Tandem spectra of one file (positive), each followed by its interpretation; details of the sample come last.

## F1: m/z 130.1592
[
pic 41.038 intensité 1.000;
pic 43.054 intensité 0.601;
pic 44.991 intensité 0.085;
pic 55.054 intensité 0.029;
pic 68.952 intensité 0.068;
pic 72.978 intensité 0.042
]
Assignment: Ion formula C8H20N+; adduct and structure open. Observed at 3.3 min.

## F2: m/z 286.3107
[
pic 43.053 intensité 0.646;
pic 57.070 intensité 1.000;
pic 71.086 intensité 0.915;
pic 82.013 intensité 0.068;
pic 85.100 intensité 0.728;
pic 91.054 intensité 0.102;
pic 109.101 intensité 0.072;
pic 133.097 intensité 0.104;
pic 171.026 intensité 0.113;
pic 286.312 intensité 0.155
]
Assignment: Main product ions: 71.086 C5H11+, 57.070 C4H9+. Ion formula C18H40NO+; adduct and structure open. Observed at 3.3 min.

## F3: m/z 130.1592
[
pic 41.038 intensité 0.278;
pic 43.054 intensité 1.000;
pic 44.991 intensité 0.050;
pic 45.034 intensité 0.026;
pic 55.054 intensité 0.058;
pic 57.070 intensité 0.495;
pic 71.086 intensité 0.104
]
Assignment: Fragment formulas: 71.086 C5H11+, 57.070 C4H9+, 55.054 C4H7+, 43.054 C3H7+, 41.038 C3H5+. Ion formula C8H20N+; adduct and structure open. Observed at 3.3 min.

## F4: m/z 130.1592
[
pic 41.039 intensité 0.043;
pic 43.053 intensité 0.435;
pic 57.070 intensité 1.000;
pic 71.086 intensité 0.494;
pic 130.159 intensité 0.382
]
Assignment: Fragment formulas: 71.086 C5H11+, 57.070 C4H9+, 43.053 C3H7+, 41.039 C3H5+. Ion formula C8H20N+; adduct and structure open. Observed at 3.2 min.

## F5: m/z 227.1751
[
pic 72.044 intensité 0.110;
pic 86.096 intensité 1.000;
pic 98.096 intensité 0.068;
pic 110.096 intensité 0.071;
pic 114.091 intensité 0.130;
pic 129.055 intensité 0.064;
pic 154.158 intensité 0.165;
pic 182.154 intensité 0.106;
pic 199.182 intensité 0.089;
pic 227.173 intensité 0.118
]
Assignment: Ion formula C12H23N2O2+; adduct and structure open. Likely class: Carboxylic acids and derivatives. Observed at 3.2 min.

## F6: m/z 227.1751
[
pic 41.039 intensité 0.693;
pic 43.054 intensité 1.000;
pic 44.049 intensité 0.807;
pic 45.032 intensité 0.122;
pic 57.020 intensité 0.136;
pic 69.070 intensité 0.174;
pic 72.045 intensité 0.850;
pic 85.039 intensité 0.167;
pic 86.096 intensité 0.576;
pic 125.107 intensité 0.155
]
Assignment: Assigned ions: 72.045 C3H6NO+, 44.049 C2H6N+, 43.054 C3H7+, 41.039 C3H5+. Ion C12H23N2O2+, likely [M+H]+ of C12H22N2O2; structure open. Observed at 3.2 min.
Possible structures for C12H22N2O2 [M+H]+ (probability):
Cyclo(L-leucyl-leucyl), CC(C)CC1NC(=O)C(CC(C)C)NC1=O (15%)
Cyclo-(Leu-Ile), CCC(C)C1N=C(O)C(CC(C)C)N=C1O (10%)
none of these (75%)

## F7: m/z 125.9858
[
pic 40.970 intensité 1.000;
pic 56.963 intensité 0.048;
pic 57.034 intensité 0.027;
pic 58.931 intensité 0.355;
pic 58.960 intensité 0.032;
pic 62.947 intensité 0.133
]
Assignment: No confident match or formula. Observed at 3.3 min.

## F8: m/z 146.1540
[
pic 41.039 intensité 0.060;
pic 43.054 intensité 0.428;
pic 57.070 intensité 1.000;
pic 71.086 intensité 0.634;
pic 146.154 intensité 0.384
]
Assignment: Fragments: 71.086 C5H11+, 57.070 C4H9+, 43.054 C3H7+, 41.039 C3H5+. Ion formula C8H20NO+; adduct and structure open. Observed at 3.2 min.

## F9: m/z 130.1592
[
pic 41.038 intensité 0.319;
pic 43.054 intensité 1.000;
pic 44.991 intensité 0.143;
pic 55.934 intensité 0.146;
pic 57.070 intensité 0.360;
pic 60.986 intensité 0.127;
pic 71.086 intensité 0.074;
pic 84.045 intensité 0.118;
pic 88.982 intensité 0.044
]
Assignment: Main product ions: 57.070 C4H9+, 43.054 C3H7+, 41.038 C3H5+. Ion formula C8H20N+; adduct and structure open. Likely class: Organonitrogen compounds. Observed at 3.3 min.

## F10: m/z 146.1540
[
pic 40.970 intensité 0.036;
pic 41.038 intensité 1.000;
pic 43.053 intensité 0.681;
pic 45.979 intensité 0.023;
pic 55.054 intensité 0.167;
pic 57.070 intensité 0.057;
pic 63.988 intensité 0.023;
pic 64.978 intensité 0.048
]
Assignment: Fragments: 43.053 C3H7+, 41.038 C3H5+. Ion formula C8H20NO+; adduct and structure open. Observed at 3.4 min.

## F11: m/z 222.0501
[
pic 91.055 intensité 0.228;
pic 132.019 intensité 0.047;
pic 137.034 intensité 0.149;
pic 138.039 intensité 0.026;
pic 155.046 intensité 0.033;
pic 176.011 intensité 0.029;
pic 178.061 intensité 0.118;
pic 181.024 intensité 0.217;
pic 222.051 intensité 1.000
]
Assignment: Fragment formulas: 181.024 C7H5N2O4+, 137.034 C6H5N2O2+, 91.055 C7H7+. Ion formula probably C9H8N3O4+. Observed at 3.3 min.

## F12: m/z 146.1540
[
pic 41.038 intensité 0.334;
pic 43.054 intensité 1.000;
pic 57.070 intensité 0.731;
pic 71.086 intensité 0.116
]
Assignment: Fragment formulas: 71.086 C5H11+, 57.070 C4H9+, 43.054 C3H7+, 41.038 C3H5+. Ion formula C8H20NO+; adduct and structure open. Observed at 3.3 min.

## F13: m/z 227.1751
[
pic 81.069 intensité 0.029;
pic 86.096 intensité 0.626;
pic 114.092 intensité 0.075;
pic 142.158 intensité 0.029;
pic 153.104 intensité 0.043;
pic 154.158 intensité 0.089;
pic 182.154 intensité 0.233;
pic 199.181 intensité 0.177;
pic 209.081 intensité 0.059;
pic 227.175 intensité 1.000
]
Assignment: Assigned ions: 199.181 C11H23N2O+, 182.154 C11H20NO+, 154.158 C10H20N+, 142.158 C9H20N+, 114.092 C6H12NO+, 86.096 C5H12N+. Ion C12H23N2O2+, likely [M+H]+ of C12H22N2O2; structure open. Observed at 3.2 min.
Possible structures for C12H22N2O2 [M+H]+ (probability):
Cyclo(L-leucyl-leucyl), CC(C)CC1NC(=O)C(CC(C)C)NC1=O (51%)
Cyclo-(Leu-Ile), CCC(C)C1N=C(O)C(CC(C)C)N=C1O (4%)
none of these (45%)

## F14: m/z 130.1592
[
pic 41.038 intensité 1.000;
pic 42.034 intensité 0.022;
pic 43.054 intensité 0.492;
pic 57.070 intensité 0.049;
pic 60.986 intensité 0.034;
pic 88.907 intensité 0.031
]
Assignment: Assigned ions: 57.070 C4H9+, 43.054 C3H7+, 41.038 C3H5+. Ion formula C8H20N+; adduct and structure open. Observed at 3.2 min.

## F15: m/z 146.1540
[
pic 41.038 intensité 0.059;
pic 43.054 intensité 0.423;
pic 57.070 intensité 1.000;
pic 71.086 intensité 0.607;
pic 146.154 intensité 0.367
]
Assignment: Assigned ions: 71.086 C5H11+, 57.070 C4H9+, 43.054 C3H7+, 41.038 C3H5+. Ion formula C8H20NO+; adduct and structure open. Observed at 3.3 min.

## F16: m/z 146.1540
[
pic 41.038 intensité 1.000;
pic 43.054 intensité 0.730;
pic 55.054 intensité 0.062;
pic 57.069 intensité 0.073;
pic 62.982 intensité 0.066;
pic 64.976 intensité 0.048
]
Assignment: Fragments: 57.069 C4H9+, 55.054 C4H7+, 43.054 C3H7+, 41.038 C3H5+. Ion formula C8H20NO+; adduct and structure open. Observed at 3.3 min.

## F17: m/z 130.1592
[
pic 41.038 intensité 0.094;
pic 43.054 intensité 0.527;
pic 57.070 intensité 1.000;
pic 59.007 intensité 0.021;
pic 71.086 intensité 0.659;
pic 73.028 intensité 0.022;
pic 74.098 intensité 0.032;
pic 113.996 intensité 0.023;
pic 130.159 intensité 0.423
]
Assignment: Main product ions: 71.086 C5H11+, 57.070 C4H9+. Ion formula C8H20N+; adduct and structure open. Observed at 3.3 min.

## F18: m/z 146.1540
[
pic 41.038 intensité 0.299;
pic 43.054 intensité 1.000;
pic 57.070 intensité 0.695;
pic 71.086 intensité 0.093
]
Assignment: Main product ions: 71.086 C5H11+, 57.070 C4H9+, 43.054 C3H7+, 41.038 C3H5+. Ion formula C8H20NO+; adduct and structure open. Observed at 3.3 min.

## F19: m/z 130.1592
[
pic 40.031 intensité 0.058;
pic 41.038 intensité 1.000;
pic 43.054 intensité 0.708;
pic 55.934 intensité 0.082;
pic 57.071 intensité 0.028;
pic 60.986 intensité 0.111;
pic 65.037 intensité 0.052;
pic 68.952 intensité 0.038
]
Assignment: Fragments: 43.054 C3H7+, 41.038 C3H5+. Ion formula C8H20N+; adduct and structure open. Observed at 3.2 min.

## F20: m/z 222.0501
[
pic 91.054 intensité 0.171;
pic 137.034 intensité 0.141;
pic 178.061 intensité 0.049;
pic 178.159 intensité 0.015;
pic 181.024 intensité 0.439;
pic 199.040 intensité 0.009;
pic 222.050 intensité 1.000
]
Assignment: Peaks explained: 181.024 C7H5N2O4+, 137.034 C6H5N2O2+, 91.054 C7H7+. Ion formula probably C9H8N3O4+. Observed at 3.2 min.

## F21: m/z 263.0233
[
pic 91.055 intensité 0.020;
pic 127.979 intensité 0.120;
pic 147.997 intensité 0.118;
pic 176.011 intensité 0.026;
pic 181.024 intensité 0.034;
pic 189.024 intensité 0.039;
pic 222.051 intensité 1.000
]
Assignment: Unknown. Observed at 3.2 min.

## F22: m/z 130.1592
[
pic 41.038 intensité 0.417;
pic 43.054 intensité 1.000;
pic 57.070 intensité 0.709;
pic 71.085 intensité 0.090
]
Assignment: Peaks explained: 71.085 C5H11+, 57.070 C4H9+, 43.054 C3H7+, 41.038 C3H5+. Ion formula C8H20N+; adduct and structure open. Observed at 3.2 min.

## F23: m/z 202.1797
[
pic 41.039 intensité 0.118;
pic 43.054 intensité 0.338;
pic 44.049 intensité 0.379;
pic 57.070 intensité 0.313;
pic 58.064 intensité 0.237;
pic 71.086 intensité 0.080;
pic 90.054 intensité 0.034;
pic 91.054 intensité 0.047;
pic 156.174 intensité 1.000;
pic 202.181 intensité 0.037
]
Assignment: Main product ions: 156.174 C10H22N+, 58.064 C3H8N+, 57.070 C4H9+, 44.049 C2H6N+, 43.054 C3H7+, 41.039 C3H5+. Ion C11H24NO2+, likely [M+H]+ of C11H23NO2; structure open. Likely class: Carboxylic acids and derivatives. Observed at 3.2 min.
Possible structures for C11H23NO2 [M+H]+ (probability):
2-(octylamino)propanoic acid, CCCCCCCCNC(C)C(=O)O (25%)
none of these (75%)

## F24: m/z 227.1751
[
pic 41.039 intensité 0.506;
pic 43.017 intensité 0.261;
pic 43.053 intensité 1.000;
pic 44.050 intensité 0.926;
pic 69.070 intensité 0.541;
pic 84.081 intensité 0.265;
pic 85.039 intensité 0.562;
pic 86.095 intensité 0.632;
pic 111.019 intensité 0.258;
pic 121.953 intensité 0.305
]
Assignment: Fragments: 86.095 C5H12N+, 85.039 C3H5N2O+, 44.050 C2H6N+, 43.053 C3H7+. Ion C12H23N2O2+, likely [M+H]+ of C12H22N2O2; structure open. Likely class: Carboxylic acids and derivatives. Observed at 3.2 min.
Possible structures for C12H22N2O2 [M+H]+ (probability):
Cyclo(L-leucyl-leucyl), CC(C)CC1NC(=O)C(CC(C)C)NC1=O (15%)
Cyclo-(Leu-Ile), CCC(C)C1N=C(O)C(CC(C)C)N=C1O (10%)
none of these (75%)

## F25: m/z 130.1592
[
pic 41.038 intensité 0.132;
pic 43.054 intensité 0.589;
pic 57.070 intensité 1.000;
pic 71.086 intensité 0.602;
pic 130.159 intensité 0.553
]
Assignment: Fragment formulas: 71.086 C5H11+, 57.070 C4H9+, 43.054 C3H7+. Ion formula C8H20N+; adduct and structure open. Likely class: Organonitrogen compounds. Observed at 3.2 min.

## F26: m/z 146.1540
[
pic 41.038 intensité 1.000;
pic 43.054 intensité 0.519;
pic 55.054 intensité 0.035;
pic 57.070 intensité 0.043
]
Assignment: Peaks explained: 57.070 C4H9+, 43.054 C3H7+, 41.038 C3H5+. Ion formula C8H20NO+; adduct and structure open. Observed at 3.3 min.

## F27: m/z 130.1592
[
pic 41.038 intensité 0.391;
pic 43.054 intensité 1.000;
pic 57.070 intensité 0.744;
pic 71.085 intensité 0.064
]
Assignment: Fragment formulas: 57.070 C4H9+, 43.054 C3H7+. Ion formula C8H20N+; adduct and structure open. Observed at 3.2 min.

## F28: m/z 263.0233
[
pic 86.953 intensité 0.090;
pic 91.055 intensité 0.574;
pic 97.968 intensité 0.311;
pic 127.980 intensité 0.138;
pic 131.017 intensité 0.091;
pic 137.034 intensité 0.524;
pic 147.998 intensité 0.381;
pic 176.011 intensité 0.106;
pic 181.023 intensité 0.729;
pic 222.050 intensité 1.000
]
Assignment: Unknown. Observed at 3.2 min.

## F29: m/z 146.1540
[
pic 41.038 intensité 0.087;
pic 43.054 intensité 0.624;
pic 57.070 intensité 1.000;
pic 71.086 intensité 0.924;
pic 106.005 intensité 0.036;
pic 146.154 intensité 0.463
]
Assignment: Fragments: 71.086 C5H11+, 57.070 C4H9+, 43.054 C3H7+, 41.038 C3H5+. Ion formula C8H20NO+; adduct and structure open. Observed at 3.4 min.

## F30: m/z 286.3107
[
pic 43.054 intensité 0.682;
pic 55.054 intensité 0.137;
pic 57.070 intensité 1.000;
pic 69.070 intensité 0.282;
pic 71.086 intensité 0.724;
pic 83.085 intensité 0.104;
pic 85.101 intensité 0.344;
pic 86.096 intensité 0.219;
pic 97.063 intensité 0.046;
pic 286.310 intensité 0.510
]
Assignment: Peaks explained: 71.086 C5H11+, 57.070 C4H9+, 43.054 C3H7+. Ion C18H40NO+, likely [M+H]+ of C18H39NO; structure open. Observed at 3.3 min.

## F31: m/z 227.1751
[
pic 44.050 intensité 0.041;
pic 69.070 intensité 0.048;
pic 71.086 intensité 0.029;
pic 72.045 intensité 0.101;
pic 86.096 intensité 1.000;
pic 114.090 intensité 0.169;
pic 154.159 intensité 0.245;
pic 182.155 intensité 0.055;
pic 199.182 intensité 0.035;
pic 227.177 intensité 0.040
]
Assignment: Fragment formulas: 154.159 C10H20N+, 114.090 C6H12NO+, 86.096 C5H12N+, 72.045 C3H6NO+, 69.070 C5H9+, 44.050 C2H6N+. Ion formula C12H23N2O2+; adduct and structure open. Observed at 3.2 min.

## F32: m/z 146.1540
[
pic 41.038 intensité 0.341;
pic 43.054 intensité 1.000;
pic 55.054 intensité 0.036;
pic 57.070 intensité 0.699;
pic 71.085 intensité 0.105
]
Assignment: Peaks explained: 71.085 C5H11+, 57.070 C4H9+, 43.054 C3H7+, 41.038 C3H5+. Ion formula C8H20NO+; adduct and structure open. Observed at 3.3 min.

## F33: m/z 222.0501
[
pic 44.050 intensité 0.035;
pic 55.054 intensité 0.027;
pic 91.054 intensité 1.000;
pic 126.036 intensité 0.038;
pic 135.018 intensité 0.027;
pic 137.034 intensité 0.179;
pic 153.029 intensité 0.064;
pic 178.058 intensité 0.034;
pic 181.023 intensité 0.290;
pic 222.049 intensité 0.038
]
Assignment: Ion formula probably C9H8N3O4+. Observed at 3.3 min.

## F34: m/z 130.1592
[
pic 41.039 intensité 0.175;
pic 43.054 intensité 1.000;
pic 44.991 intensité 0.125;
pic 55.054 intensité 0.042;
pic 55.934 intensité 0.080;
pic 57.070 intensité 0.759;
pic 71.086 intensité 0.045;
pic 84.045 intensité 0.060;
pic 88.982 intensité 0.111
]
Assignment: Main product ions: 71.086 C5H11+, 57.070 C4H9+, 43.054 C3H7+, 41.039 C3H5+. Ion formula C8H20N+; adduct and structure open. Observed at 3.3 min.

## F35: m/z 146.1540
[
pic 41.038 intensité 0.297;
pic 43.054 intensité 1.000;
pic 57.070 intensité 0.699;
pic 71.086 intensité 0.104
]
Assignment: Fragment formulas: 57.070 C4H9+, 43.054 C3H7+. Ion formula C8H20NO+; adduct and structure open. Likely class: Organonitrogen compounds. Observed at 3.3 min.

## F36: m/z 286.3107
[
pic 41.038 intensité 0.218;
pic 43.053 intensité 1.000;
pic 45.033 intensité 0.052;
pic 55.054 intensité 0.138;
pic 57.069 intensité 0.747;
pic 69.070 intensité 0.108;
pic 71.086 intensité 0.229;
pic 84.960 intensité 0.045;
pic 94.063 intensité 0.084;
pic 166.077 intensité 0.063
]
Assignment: Fragments: 71.086 C5H11+, 57.069 C4H9+, 43.053 C3H7+, 41.038 C3H5+. Ion formula C18H40NO+; adduct and structure open. Observed at 3.3 min.

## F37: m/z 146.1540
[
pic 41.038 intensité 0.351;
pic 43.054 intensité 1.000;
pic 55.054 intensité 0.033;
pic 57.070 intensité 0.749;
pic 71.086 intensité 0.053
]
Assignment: Assigned ions: 71.086 C5H11+, 57.070 C4H9+, 43.054 C3H7+, 41.038 C3H5+. Ion formula C8H20NO+; adduct and structure open. Observed at 3.4 min.

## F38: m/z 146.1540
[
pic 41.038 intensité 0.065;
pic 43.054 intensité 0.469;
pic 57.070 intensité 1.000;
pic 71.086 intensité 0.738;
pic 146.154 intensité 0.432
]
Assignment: Main product ions: 71.086 C5H11+, 57.070 C4H9+, 43.054 C3H7+, 41.038 C3H5+. Ion formula C8H20NO+; adduct and structure open. Observed at 3.3 min.

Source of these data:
Organism: Phaeobacter piscinae
Instrument: 6540 Q-TOF LC/MS
Study design: Phaeobacter piscinae S26 wild type was compared with a TDA-deficient tdaB deletion mutant grown stagnant in IOCG medium. Metabolomes were sampled at 17 h (exponential) and 72 h (stationary) to see how loss of TDA changes the secondary metabolome.
Time: 72 h
Strain: S26
Genotype: tdaB deletion mutant
Genome: PRJNA266107
Dataset: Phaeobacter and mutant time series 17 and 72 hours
